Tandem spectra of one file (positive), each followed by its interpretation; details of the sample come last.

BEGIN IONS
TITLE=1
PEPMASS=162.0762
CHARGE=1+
60.0449 55 C2H6NO+
60.0812 628 C3H10N+
72.0447 138 C3H6NO+
84.0445 161 C4H6NO+
84.0809 44 C5H10N+
85.0285 290 C4H5O2+
97.0284 78 C5H5O2+
98.0600 66 C5H8NO+
102.0914 262
103.0390 999 C4H7O3+
106.0652 58
114.0548 78 C5H8NO2+
126.0548 45 C6H8NO2+
130.0652 63
132.0808 141
144.0655 88 C6H10NO3+
156.9748 142
162.0765 242 C6H12NO4+ precursor
END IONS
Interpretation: Composition C6H12NO4+; not identified further. Estimated probability 1.00. Observed at 15 s.

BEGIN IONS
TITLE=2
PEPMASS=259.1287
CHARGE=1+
97.0761 303 C5H9N2+
104.1071 115 C5H14NO+
152.0706 91 C8H10NO2+
167.0812 39 C8H11N2O2+
168.0660 48 C8H10NO3+
169.0972 82 C8H13N2O2+
181.0981 39 C9H13N2O2+
183.0761 81 C8H11N2O3+
185.0921 261 C8H13N2O3+
199.1083 49 C9H15N2O3+
209.0925 60 C10H13N2O3+
223.1083 49 C11H15N2O3+
224.0922 111 C11H14NO4+
227.1025 44 C10H15N2O4+
236.9406 38
241.1183 248 C11H17N2O4+
242.1021 265 C11H16NO5+
259.1287 999 C11H19N2O5+ precursor
END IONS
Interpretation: Ion C11H19N2O5+, likely [M+H]+ of C11H18N2O5; structure open. Estimated probability 0.80. Observed at 16 s.

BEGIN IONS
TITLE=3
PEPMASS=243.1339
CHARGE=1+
70.0655 121 C4H8N+
84.0809 129 C5H10N+
97.0761 52 C5H9N2+
110.0713 42
147.0764 40 C5H11N2O3+
152.0705 44 C8H10NO2+
153.1023 74 C8H13N2O+
165.1022 42 C9H13N2O+
167.0816 79 C8H11N2O2+
169.0973 239 C8H13N2O2+
183.1125 68 C9H15N2O2+
203.0524 96
207.1128 58 C11H15N2O2+
211.1079 43 C10H15N2O3+
224.0920 44
225.0893 40
225.1234 260 C11H17N2O3+
243.1339 999 C11H19N2O4+ precursor
END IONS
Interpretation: Ion C11H19N2O4+, likely [M+H]+ of C11H18N2O4; structure open. Estimated probability 0.84. Observed at 16 s.
Candidates for C11H18N2O4 [M+H]+, with the chance of each: COC1=C(NC=CCO)CC(O)(CO)CC1=N (in silico): 0.12; Bicycloamid, CCCC1C(O)=NC2CCC(O)=NC2(O)C1O: 0.03; other: 0.85

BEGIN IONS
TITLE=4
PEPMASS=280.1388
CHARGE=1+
84.0809 58 C5H10N+
97.0285 52 C5H5O2+
100.0757 78 C5H10NO+
101.0597 79
112.0757 118 C6H10NO+
118.0861 46 C5H12NO2+
130.0863 126 C6H12NO2+
142.0862 48 C7H12NO2+
196.0967 152 C10H14NO3+
208.0969 47 C11H14NO3+
226.1076 50 C11H16NO4+
244.1180 194 C11H18NO5+
262.1283 999 C11H20NO6+
263.1315 78
280.1388 165 C11H22NO7+ precursor
END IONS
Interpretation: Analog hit: a known compound | CC(CO)NC(C=O)C(O)C(O)C(O)CO | [M+H]+ | delta +42.0106 | +C2H2O. Ion C11H22NO7+, neutral C11H21NO7. The link is tentative. Observed at 17 s.

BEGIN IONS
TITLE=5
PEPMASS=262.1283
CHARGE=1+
55.0547 43 C4H7+
84.0809 135 C5H10N+
85.0286 51 C4H5O2+
97.0283 114 C5H5O2+
100.0756 143 C5H10NO+
101.0597 147 C5H9O2+
112.0756 235 C6H10NO+
118.0863 64 C5H12NO2+
130.0863 185 C6H12NO2+
142.0863 90 C7H12NO2+
142.9480 40
164.9303 187
178.0863 46 C10H12NO2+
196.0967 230 C10H14NO3+
208.0967 63 C11H14NO3+
226.1076 71 C11H16NO4+
244.1178 277 C11H18NO5+
262.1281 999 C11H20NO6+ precursor
END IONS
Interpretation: Composition C11H20NO6+; not identified further. Estimated probability 0.99. Possibly an in-source product of scan 4. Observed at 17 s.

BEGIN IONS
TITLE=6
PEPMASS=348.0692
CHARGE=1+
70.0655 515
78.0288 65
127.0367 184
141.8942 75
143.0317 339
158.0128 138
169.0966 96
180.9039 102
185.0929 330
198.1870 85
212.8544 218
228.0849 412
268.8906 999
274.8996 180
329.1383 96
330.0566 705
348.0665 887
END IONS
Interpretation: Unknown. Observed at 18 s.

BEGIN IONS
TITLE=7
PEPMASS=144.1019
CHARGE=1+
58.0656 33 C3H8N+
69.0338 58 C4H5O+
70.0655 31 C4H8N+
72.0447 32 C3H6NO+
81.0337 26 C5H5O+
84.0445 55 C4H6NO+
84.0809 55 C5H10N+
84.9598 53
85.0285 139 C4H5O2+
96.0444 35 C5H6NO+
97.0285 134
98.0601 69 C5H8NO+
98.0964 22 C6H12N+
99.0443 24 C5H7O2+
122.0193 40
125.0710 20
126.0551 34
144.1020 999 C7H14NO2+ precursor
END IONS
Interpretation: Composition C7H14NO2+; not identified further. Estimated probability 0.98. Observed at 18 s.

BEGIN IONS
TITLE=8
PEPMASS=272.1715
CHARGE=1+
60.0560 122
70.0654 676 C4H8N+
85.0285 62 C4H5O2+
97.0285 50 C5H5O2+
112.0870 152 C5H10N3+
116.0705 220 C5H10NO2+
157.1085 101 C6H13N4O+
158.0928 62 C6H12N3O2+
175.1191 315 C6H15N4O2+
182.0332 53
191.0386 95
195.1129 53 C10H15N2O2+
199.1079 71 C9H15N2O3+
200.0441 72
213.1232 199 C10H17N2O3+
254.1621 70 C11H20N5O2+
255.1464 116
272.1717 999 C11H22N5O3+ precursor
END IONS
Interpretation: Ion C11H22N5O3+, likely [M+H]+ of C11H21N5O3; structure open. Likely class: Carboxylic acids and derivatives. Estimated probability 0.98. Observed at 19 s.

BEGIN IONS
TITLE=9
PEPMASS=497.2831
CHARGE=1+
70.0654 850 C4H8N+
98.0601 162 C5H8NO+
112.0868 566 C5H10N3+
126.0550 131 C6H8NO2+
140.0816 48 C6H10N3O+
147.0765 180 C5H11N2O3+
157.1084 207 C6H13N4O+
195.1130 156 C10H15N2O2+
209.1397 155 C10H17N4O+
227.1021 53 C10H15N2O4+
237.1349 206 C11H17N4O2+
244.1290 464 C10H18N3O4+
254.1614 128 C11H20N5O2+
333.2020 97 C15H29N2O6+
341.1822 343 C15H25N4O5+
479.2730 56 C21H35N8O5+
480.2580 60 C21H34N7O6+
497.2828 999 C21H37N8O6+ precursor
END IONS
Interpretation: Ion C21H37N8O6+, likely [M+H]+ of C21H36N8O6; structure open. Likely class: Polypeptides. Estimated probability 1.00. Observed at 19 s.

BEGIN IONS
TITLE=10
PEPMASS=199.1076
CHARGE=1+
70.0655 56 C4H8N+
74.0966 69 C4H12N+
95.0603 26 C5H7N2+
100.0757 48 C5H10NO+
109.0759 31 C6H9N2+
121.0761 195 C7H9N2+
123.0551 84 C6H7N2O+
125.0709 172 C6H9N2O+
135.0917 50 C8H11N2+
139.0865 166 C7H11N2O+
149.0710 392 C8H9N2O+
152.0707 30 C8H10NO2+
153.1020 78 C8H13N2O+
163.0865 158 C9H11N2O+
167.0815 169 C8H11N2O2+
181.0972 539 C9H13N2O2+
182.1175 49
199.1077 999 C9H15N2O3+ precursor
END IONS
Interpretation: Ion C9H15N2O3+, likely [M+H]+ of C9H14N2O3; structure open. Estimated probability 0.78. Observed at 21 s.

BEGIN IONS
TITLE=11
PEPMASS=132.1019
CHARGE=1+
72.9374 256
86.0965 999 C5H12N+
87.0998 37
90.0550 87 C3H8NO2+
90.9033 148
90.9477 100
113.9637 141
122.0192 49
END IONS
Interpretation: Ion C6H14NO2+, likely [M+H]+ of C6H13NO2; structure open. Likely class: Carboxylic acids and derivatives. Estimated probability 0.95. Observed at 23 s.
Candidates for C6H13NO2 [M+H]+, with the chance of each: Leucine, CC(C)CC(N)C(=O)O: 0.32; Isoleucine, CCC(C)C(N)C(=O)O: 0.06; other: 0.62

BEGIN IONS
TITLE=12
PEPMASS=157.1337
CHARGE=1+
56.9653 201
70.0655 404 C4H8N+
72.0811 149 C4H10N+
86.0601 238 C4H8NO+
86.0840 632
88.0758 112 C4H10NO+
96.0808 391 C6H10N+
98.0964 239 C6H12N+
106.9918 115
112.0757 102 C6H10NO+
114.0914 154 C6H12NO+
122.0964 181 C8H12N+
124.0995 241
125.0026 240
139.1230 741 C8H15N2+
140.1070 999 C8H14NO+
146.9965 117
157.1335 491 C8H17N2O+ precursor
END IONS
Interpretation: Ion C8H17N2O+, likely [M+H]+ of C8H16N2O; structure open. Estimated probability 0.81. Observed at 23 s.

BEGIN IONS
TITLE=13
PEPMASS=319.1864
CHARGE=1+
70.0655 336 C4H8N+
84.0445 63 C4H6NO+
96.0808 140 C6H10N+
112.0758 419 C6H10NO+
114.0915 54 C6H12NO+
122.0962 53 C8H12N+
139.1230 145 C8H15N2+
140.1070 999 C8H14NO+
154.0865 154 C8H12NO2+
157.1336 122 C8H17N2O+
172.0969 293 C8H14NO3+
188.0922 58 C8H14NO4+
190.1075 290 C8H16NO4+
214.1070 161 C10H16NO4+
283.1648 908 C14H23N2O4+
284.1687 52
301.1752 714 C14H25N2O5+
319.1859 568 C14H27N2O6+ precursor
END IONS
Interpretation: Ion C14H27N2O6+, likely [M+H]+ of C14H26N2O6; structure open. Estimated probability 0.75. Observed at 25 s.

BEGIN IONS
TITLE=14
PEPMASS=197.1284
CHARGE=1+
55.0548 48 C4H7+
70.0655 63 C4H8N+
96.0444 111 C5H6NO+
97.0761 182 C5H9N2+
101.0600 64 C5H9O2+
110.0600 18 C6H8NO+
112.0758 20 C6H10NO+
137.0606 18 C8H9O2+
137.0709 21 C7H9N2O+
137.1073 52 C8H13N2+
138.0548 17 C7H8NO2+
151.0396 19
154.0863 21 C8H12NO2+
174.9855 20
179.0820 60
179.1186 154 C10H15N2O+
180.0657 44
197.1288 999 C10H17N2O2+ precursor
END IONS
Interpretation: Ion formula probably C10H17N2O2+. Estimated probability 0.65. Observed at 25 s.

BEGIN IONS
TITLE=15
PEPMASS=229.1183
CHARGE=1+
70.0655 80 C4H8N+
100.0757 66 C5H10NO+
109.0762 177 C6H9N2+
123.0918 62 C7H11N2+
135.0916 84 C8H11N2+
137.0709 579 C7H9N2O+
139.0865 261 C7H11N2O+
149.0711 37
151.0867 632 C8H11N2O+
153.1027 63 C8H13N2O+
165.1025 105 C9H13N2O+
175.0870 76 C10H11N2O+
179.0815 938 C9H11N2O2+
181.0979 66 C9H13N2O2+
193.0975 316 C10H13N2O2+
211.1078 321 C10H15N2O3+
211.1445 67
229.1188 999 C10H17N2O4+ precursor
END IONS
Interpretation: Ion C10H17N2O4+, likely [M+H]+ of C10H16N2O4; structure open. Likely class: Diazines. Estimated probability 0.99. Observed at 26 s.

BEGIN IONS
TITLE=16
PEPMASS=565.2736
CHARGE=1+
70.0655 999 C4H8N+
84.0445 47 C4H6NO+
101.0711 115 C4H9N2O+
115.0866 60 C5H11N2O+
126.0553 32
127.0868 545 C6H11N2O+
155.0815 406 C7H11N2O2+
169.0614 33
186.0875 108 C7H12N3O3+
195.1130 59 C10H15N2O2+
212.1395 93 C10H18N3O2+
226.1184 107 C10H16N3O3+
252.1342 37
283.1413 38
297.1200 40
380.1920 41 C17H26N5O5+
548.2452 45 C24H34N7O8+
565.2750 38 C24H37N8O8+ precursor
END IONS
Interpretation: Ion C24H37N8O8+, likely [M+H]+ of C24H36N8O8; structure open. Estimated probability 0.98. Observed at 27 s.

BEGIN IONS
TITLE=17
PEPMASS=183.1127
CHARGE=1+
84.9598 314
97.0286 58 C5H5O2+
109.0764 46 C6H9N2+
113.9637 88
123.0439 77 C7H7O2+
123.0919 69 C7H11N2+
125.0233 222
131.9742 53
137.0600 55 C8H9O2+
137.1075 158 C8H13N2+
155.9747 71
165.0544 52
165.1024 999 C9H13N2O+
166.0860 48 C9H12NO2+
166.1057 55
174.0441 119
183.1130 907 C9H15N2O2+ precursor
END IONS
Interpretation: Composition C9H15N2O2+; not identified further. Estimated probability 0.99. Observed at 30 s.

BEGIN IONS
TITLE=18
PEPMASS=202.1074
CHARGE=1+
70.0655 103 C4H8N+
84.0444 209 C4H6NO+
84.9599 219
86.0601 90 C4H8NO+
88.0394 81 C3H6NO2+
88.0758 663 C4H10NO+
110.0966 193 C7H12N+
112.0393 85 C5H6NO2+
114.0549 232 C5H8NO2+
115.0389 642 C5H7O3+
124.0757 202 C7H10NO+
138.0913 653 C8H12NO+
156.1023 169 C8H14NO2+
156.1385 720
166.0864 861 C9H12NO2+
178.9694 104
184.0970 999 C9H14NO3+
202.1081 596 C9H16NO4+ precursor
END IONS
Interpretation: Ion C9H16NO4+, likely [M+H]+ of C9H15NO4; structure open. Estimated probability 0.96. Observed at 32 s.

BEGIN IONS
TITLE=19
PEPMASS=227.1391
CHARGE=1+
70.0655 556 C4H8N+
84.0446 545 C4H6NO+
84.9596 42
91.9105 41
101.0595 34
116.0706 999 C5H10NO2+
126.0550 78 C6H8NO2+
128.0707 33
179.0554 39
181.0977 189 C9H13N2O2+
182.1366 35
191.1184 70 C11H15N2O+
195.1135 142 C10H15N2O2+
199.1113 32
203.9389 48
209.0927 149
209.1290 253 C11H17N2O2+
227.1396 912 C11H19N2O3+ precursor
END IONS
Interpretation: Ion C11H19N2O3+, likely [M+H]+ of C11H18N2O3; structure open. Likely class: Carboxylic acids and derivatives. Estimated probability 0.83. Observed at 32 s.

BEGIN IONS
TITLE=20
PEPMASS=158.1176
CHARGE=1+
55.9349 94
57.0340 55 C3H5O+
70.0655 175 C4H8N+
71.0494 120 C4H7O+
72.0811 86 C4H10N+
86.0601 458 C4H8NO+
87.0679 419
88.0757 116 C4H10NO+
96.0808 52 C6H10N+
97.0077 59
98.0965 999 C6H12N+
106.9919 68
122.0963 78 C8H12N+
125.0025 162
128.9508 75
140.1070 319 C8H14NO+
146.9610 54
158.1176 623 C8H16NO2+ precursor
END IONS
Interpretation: Ion C8H16NO2+, likely [M+H]+ of C8H15NO2; structure open. Estimated probability 0.76. Observed at 45 s.

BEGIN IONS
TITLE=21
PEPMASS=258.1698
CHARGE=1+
58.0656 999 C3H8N+
70.0656 71 C4H8N+
81.0700 73 C6H9+
84.0810 88 C5H10N+
109.1077 60
111.1484 47
123.1171 415 C9H15+
159.0916 60
170.0600 103
197.8917 66
205.9058 56
258.1696 884 C13H24NO4+ precursor
END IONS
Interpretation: Ion C13H24NO4+, likely [M+H]+ of C13H23NO4; structure open. Estimated probability 0.92. Observed at 49 s.
Candidates for C13H23NO4 [M+H]+, with the chance of each: 4-oxo-4-(2,2,6,6-tetramethylpiperidin-4-yl)oxybutanoic acid, CC1(C)CC(OC(=O)CCC(=O)O)CC(C)(C)N1: 0.37; COC(=O)CC(=O)OC1CC(C)(C)NC(C)(C)C1: 0.03; other: 0.60

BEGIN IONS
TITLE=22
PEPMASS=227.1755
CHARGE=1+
96.0809 231 C6H10N+
114.0917 97 C6H12NO+
131.9698 45
146.1781 44
153.0550 55
200.9276 41
203.9379 59
209.1299 46
209.1651 163 C12H21N2O+
227.1756 999 C12H23N2O2+ precursor
END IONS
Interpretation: Composition C12H23N2O2+; not identified further. Estimated probability 0.98. Observed at 52 s.

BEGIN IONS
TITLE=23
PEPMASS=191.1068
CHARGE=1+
99.9287 134
105.0698 238 C8H9+
107.0858 215 C8H11+
117.0701 201 C9H9+
121.0651 208 C8H9O+
121.1015 159 C9H13+
135.0805 191 C9H11O+
145.0659 210
145.1014 772 C11H13+
149.0602 184 C9H9O2+
149.0965 338 C10H13O+
149.9407 189
163.0758 282 C10H11O2+
163.1114 266 C11H15O+
173.0959 331 C12H13O+
191.1060 999 C12H15O2+ precursor
END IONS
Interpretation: Composition C12H15O2+; not identified further. Estimated probability 1.00. Observed at 70 s.

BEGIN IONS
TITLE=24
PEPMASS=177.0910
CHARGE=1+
55.9349 121
58.0656 158
88.0216 119
91.0544 390 C7H7+
93.0703 111 C7H9+
107.0857 166 C8H11+
119.0494 520 C8H7O+
121.0649 123 C8H9O+
121.1015 152 C9H13+
131.0858 444 C10H11+
135.0802 153 C9H11O+
149.0592 113 C9H9O2+
149.0963 195 C10H13O+
153.9562 108
159.0436 109
159.0808 395 C11H11O+
172.9523 361
177.0900 999 C11H13O2+ precursor
END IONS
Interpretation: Composition C11H13O2+; not identified further. Estimated probability 1.00. Observed at 117 s.

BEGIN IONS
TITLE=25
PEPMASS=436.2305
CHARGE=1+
70.0654 548 C4H8N+
75.0553 62 C2H7N2O+
93.8877 58
99.9277 56
102.1354 70
115.0862 99 C5H11N2O+
120.0809 942 C8H10N+
127.0867 64 C6H11N2O+
140.0820 142 C6H10N3O+
155.0817 115 C7H11N2O2+
172.1082 70 C7H14N3O2+
189.0835 73
197.1034 943 C8H13N4O2+
214.1304 241 C8H16N5O2+
223.1082 385 C11H15N2O3+
246.2156 63
436.2303 999 C19H30N7O5+ precursor
END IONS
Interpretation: Ion C19H30N7O5+, likely [M+H]+ of C19H29N7O5; structure open. Estimated probability 0.98. Observed at 125 s.

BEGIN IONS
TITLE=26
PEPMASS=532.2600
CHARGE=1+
70.0654 999 C4H8N+
95.0409 43
157.0977 80 C7H13N2O2+
185.0918 101 C8H13N2O3+
289.2370 44 C16H33O4+
316.1872 440 C14H26N3O5+
344.3517 41
357.0411 53
384.1421 48
END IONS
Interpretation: Ion C22H38N5O10+, likely [M+H]+ of C22H37N5O10; structure open. Likely class: Polypeptides. Estimated probability 0.98. Observed at 134 s.

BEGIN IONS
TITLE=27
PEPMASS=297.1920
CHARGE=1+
59.0496 106 C3H7O+
89.0598 999 C4H9O2+
103.0754 30
133.0860 425 C6H13O3+
177.1126 39
237.1604 36
279.1705 49
END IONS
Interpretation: Ion C13H29O7+, likely [M+H]+ of C13H28O7; structure open. Likely class: Organooxygen compounds. Estimated probability 0.98. Observed at 141 s.
Candidates for C13H28O7 [M+H]+, with the chance of each: hexaethylene glycol monomethyl ether, COCCOCCOCCOCCOCCOCCO: 0.19; CC(CO)OCCOCCOCCOCCOCCO (in silico): 0.11; OCCCOCCOCCOCCOCCOCCO: 0.10; CC(O)COCCOCCOCCOCCOCCO: 0.09; other: 0.51

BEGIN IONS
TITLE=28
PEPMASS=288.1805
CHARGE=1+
101.0599 98 C5H9O2+
128.0707 999 C6H10NO2+
156.0658 396 C7H10NO3+
174.0759 480 C7H12NO4+
END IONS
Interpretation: Ion C14H26NO5+, likely [M+H]+ of C14H25NO5; structure open. Estimated probability 0.90. Observed at 165 s.

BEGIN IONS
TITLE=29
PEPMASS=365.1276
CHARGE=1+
69.0337 77 C4H5O+
70.0655 57 C4H8N+
124.0387 80 C6H6NO2+
124.0872 404 C6H10N3+
138.0548 71 C7H8NO2+
156.0112 124 C6H6NO2S+
162.0917 96 C10H12NO+
194.0806 209 C10H12NO3+
204.0435 590
205.0449 53
218.0127 63
242.0482 111 C10H12NO4S+
318.6586 56
349.7184 61
365.1284 999 C16H21N4O4S+ precursor
END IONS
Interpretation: Ion C16H21N4O4S+, likely [M+H]+ of C16H20N4O4S; structure open. Likely class: Benzene and substituted derivatives. Estimated probability 0.97. Observed at 171 s.

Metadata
Mass spectrometer: Q Exactive
Run type: blank
Dataset: SEED - Saliva Dataset
Keywords: saliva, human, SEED
